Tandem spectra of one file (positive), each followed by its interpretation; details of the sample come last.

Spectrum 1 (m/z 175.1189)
175.119 [100] "C6H15N4O2+ (precursor)"
116.071 [73] "C5H10NO2+ (loss of CH5N3)"
100.076 [34] "C5H10NO+ (loss of CH5N3O)"
130.097 [28] "C5H12N3O+ (loss of CH3NO)"
158.092 [26] "C6H12N3O2+ (loss of NH3)"
114.092 [25]
115.100 [24]
159.076 [12]
112.087 [9] "C5H10N3+ (loss of CH5NO2)"
113.071 [9] "C5H9N2O+ (loss of CH6N2O)"
157.108 [5] "C6H13N4O+ (loss of H2O)"
117.074 [4]
115.088 [4] "C5H11N2O+ (loss of CH4N2O)"
132.021 [3]
84.081 [2]
159.096 [2]
131.102 [2]
114.055 [1]
87.044 [1]
97.076 [1]
132.102 [1]
128.951 [1]
98.060 [1]
101.079 [1]
141.066 [1]
102.092 [1]
140.082 [1]
146.962 [1]
Ion formula C6H15N4O2+; adduct and structure open. Retention 0.3 min.

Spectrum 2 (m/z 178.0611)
135.055 [100] "C7H7N2O+ (loss of HNCO)"
172.952 [68]
178.061 [44] "C8H8N3O2+ (precursor)"
119.049 [38]
161.035 [25] "C8H5N2O2+ (loss of NH3)"
135.032 [25] "C7H5NO2+•"
161.071 [21]
154.942 [17]
163.087 [14]
133.040 [11] "C7H5N2O+ (loss of CH3NO)"
91.055 [11] "C7H7+ (loss of CHN3O2)"
92.050 [11] "C6H6N+ (loss of C2H2N2O2)"
174.985 [10]
136.059 [9]
135.091 [8]
107.061 [7] "C6H7N2+ (loss of C2HNO2)"
136.931 [5]
93.058 [5]
149.071 [5]
155.975 [4]
120.053 [3]
123.092 [3]
144.037 [3]
126.027 [3]
136.039 [2]
162.037 [2]
88.022 [2]
162.075 [2]
Ion formula C8H8N3O2+; adduct and structure open. Retention 0.6 min.

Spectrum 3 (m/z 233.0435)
85.029 [100] "C4H5O2+"
173.081 [19]
233.043 [8] "C8H10KN4O2+ (precursor)"
86.032 [8]
171.065 [3]
211.942 [3]
193.930 [3]
144.102 [3]
174.084 [2]
111.045 [2]
210.948 [2]
128.071 [1]
155.071 [1]
172.953 [1]
Ion formula C8H10KN4O2+; adduct and structure open. Another ion of the same compound would help confirm this. Retention 0.7 min.

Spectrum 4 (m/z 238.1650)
133.086 [100]
89.060 [85] "C4H9O2+"
221.138 [34] "C10H21O5+ (loss of NH3)"
238.165 [9] "C10H24NO5+ (precursor)"
134.090 [8]
125.017 [7]
222.145 [6]
84.961 [5]
167.084 [4]
114.093 [3]
178.063 [3]
95.087 [2]
221.026 [2]
90.064 [2]
200.921 [2]
221.118 [2]
218.932 [2]
87.045 [2]
149.073 [2]
177.114 [2]
81.071 [2]
125.009 [2]
221.094 [2]
102.971 [2]
107.072 [1]
100.077 [1]
110.073 [1]
221.070 [1]
Ion formula C10H24NO5+; adduct and structure open. Retention 1.5 min.

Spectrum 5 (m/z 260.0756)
155.070 [100]
260.075 [100] "C9H11N5NaO3+ (precursor)"
244.072 [60]
200.046 [57]
243.049 [53] "C9H8N4NaO3+ (loss of NH3)"
174.064 [51]
229.105 [38]
217.070 [34] "C8H10N4NaO2+ (loss of HNCO)"
173.081 [25] "C7H10N4Na+ (loss of C2HNO3)"
111.046 [20]
237.912 [11]
83.050 [11] "C5H7O+"
216.080 [10]
87.045 [9] "C4H7O2+"
127.077 [9]
129.056 [7] "C6H9O3+"
114.093 [5]
244.050 [4]
245.078 [4]
217.109 [4]
243.026 [4]
233.998 [3]
201.048 [3]
84.961 [3]
89.061 [3]
149.025 [3]
113.061 [3]
218.987 [3]
Ion C9H11N5NaO3+, likely [M+Na]+ of C9H11N5O3; structure open. Another ion of the same compound would help confirm this. Retention 1.6 min.

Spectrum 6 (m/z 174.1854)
174.185 [100] "C10H24NO+ (precursor)"
128.143 [13] "C8H18N+ (loss of C2H6O)"
118.123 [11] "C6H16NO+ (loss of C4H8)"
100.114 [5]
125.003 [4]
83.086 [3] "C6H11+ (loss of C4H13NO)"
114.093 [2]
87.045 [2]
156.175 [2] "C10H22N+ (loss of H2O)"
114.128 [1] "C7H16N+ (loss of C3H8O)"
129.147 [1]
151.938 [1]
156.076 [1]
106.993 [1]
112.049 [1]
97.009 [1]
111.046 [1]
119.128 [1]
158.005 [1]
129.056 [1]
102.064 [1]
130.059 [1]
Ion C10H24NO+, likely [M+H]+ of C10H23NO; structure open. Retention 1.7 min.

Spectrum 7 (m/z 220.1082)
203.081 [100] "C11H11N2O2+ (loss of NH3)"
149.071 [21] "C8H9N2O+ (loss of C3H5NO)"
204.085 [13]
175.086 [10] "C10H11N2O+ (loss of CH3NO)"
149.107 [10] "C9H13N2+ (loss of C2HNO2)"
161.071 [9] "C9H9N2O+ (loss of C2H5NO)"
205.098 [7]
157.078 [6]
185.071 [4] "C11H9N2O+ (loss of H2O + NH3)"
155.072 [4]
203.055 [4]
111.044 [3]
119.051 [2]
176.092 [2]
178.125 [2]
87.046 [2]
156.076 [2]
89.061 [2]
110.073 [2]
147.093 [2]
129.056 [1]
147.056 [1]
Ion formula C11H14N3O2+; adduct and structure open. Retention 1.9 min.

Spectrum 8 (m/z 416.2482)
89.060 [100] "C4H9O2+"
103.076 [94] "C5H11O2+"
117.055 [85] "C5H9O3+"
133.086 [81]
103.039 [59] "C4H7O3+"
161.081 [32] "C7H13O4+"
147.104 [30]
87.045 [29]
177.112 [27] "C8H17O4+"
196.206 [22] "C13H26N+"
182.190 [19] "C12H24N+"
399.222 [18] "C17H35O10+ (loss of NH3)"
205.107 [13] "C9H17O5+"
131.072 [11]
147.067 [9]
173.084 [8]
191.094 [7]
149.072 [7]
371.233 [7]
155.072 [7]
118.059 [6]
123.092 [5]
111.045 [5] "C6H7O2+"
104.080 [4]
235.121 [4]
178.117 [4]
202.105 [4]
207.125 [4]
Ion formula C17H38NO10+; adduct and structure open. Retention 2.5 min.

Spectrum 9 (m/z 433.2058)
155.070 [100]
433.205 [60] "C18H34NaO10+ (precursor)"
103.076 [34] "C5H11O2+"
173.081 [21] "C8H13O4+"
217.107 [16] "C10H17O5+"
111.044 [13] "C6H7O2+"
156.074 [10]
147.101 [9] "C7H15O3+"
389.180 [7]
83.050 [7] "C5H7O+"
147.047 [5]
127.076 [5] "C7H11O2+"
129.055 [4] "C6H9O3+"
191.074 [4]
104.079 [4]
135.047 [3]
179.073 [3]
95.016 [2]
174.084 [2]
113.060 [2]
390.185 [2]
101.060 [2]
261.133 [2]
345.153 [2]
89.060 [2]
199.096 [2]
218.111 [2]
109.032 [2]
Ion C18H34NaO10+, likely [M+Na]+ of C18H34O10; structure open. Another ion of the same compound would help confirm this. Retention 2.8 min.

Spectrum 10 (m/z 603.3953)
103.076 [100] "C5H11O2+"
89.060 [77] "C4H9O2+"
147.101 [26] "C7H15O3+"
131.107 [26] "C7H15O2+"
87.081 [22] "C5H11O+"
133.086 [18]
117.091 [14] "C6H13O2+"
87.045 [9] "C4H7O2+"
175.133 [6] "C9H19O3+"
104.079 [5]
177.112 [5] "C8H17O4+"
90.063 [3]
447.347 [2]
132.110 [2]
148.105 [2]
107.071 [2]
131.071 [2]
161.117 [2]
149.071 [1]
113.060 [1]
134.089 [1]
88.085 [1]
Best ion formula, uncertain: C28H59O13+. Retention 3.8 min.

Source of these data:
Species: Homo sapiens
MS platform: Q Exactive
Preparation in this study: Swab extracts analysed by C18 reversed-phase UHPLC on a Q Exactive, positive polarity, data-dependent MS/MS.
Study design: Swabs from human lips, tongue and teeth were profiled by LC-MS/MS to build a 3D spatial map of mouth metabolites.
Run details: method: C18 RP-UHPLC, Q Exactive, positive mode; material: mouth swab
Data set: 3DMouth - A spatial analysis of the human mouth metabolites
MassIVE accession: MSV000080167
